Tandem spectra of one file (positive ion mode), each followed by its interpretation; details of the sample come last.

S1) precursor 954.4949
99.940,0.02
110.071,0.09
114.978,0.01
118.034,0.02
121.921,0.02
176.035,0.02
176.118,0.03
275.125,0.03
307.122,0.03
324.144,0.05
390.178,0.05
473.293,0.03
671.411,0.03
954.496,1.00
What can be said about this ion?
Unknown. It comes off at 17.6 min.

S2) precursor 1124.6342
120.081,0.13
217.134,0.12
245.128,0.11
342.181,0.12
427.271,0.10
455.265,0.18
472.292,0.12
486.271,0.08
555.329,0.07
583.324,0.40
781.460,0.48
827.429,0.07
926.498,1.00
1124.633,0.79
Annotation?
No annotation. It comes off at 17.5 min.

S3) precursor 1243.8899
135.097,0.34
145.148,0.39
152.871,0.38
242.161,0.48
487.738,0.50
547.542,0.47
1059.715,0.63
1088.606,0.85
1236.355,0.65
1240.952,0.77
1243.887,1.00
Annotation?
No annotation. It comes off at 17.7 min.

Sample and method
Acquired on: Orbitrap Fusion Lumos
Study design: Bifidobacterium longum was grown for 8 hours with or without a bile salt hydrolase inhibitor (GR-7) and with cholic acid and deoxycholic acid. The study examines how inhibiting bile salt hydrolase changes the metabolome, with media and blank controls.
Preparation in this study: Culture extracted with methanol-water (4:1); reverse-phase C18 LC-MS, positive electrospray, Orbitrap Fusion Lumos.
Run details: method: C18 reverse phase, positive ESI, Orbitrap Fusion Lumos; extract: methanol-water (4:1); run type: medium control; material: culture; treatment: cholic acid and deoxycholic acid without GR-7
Study: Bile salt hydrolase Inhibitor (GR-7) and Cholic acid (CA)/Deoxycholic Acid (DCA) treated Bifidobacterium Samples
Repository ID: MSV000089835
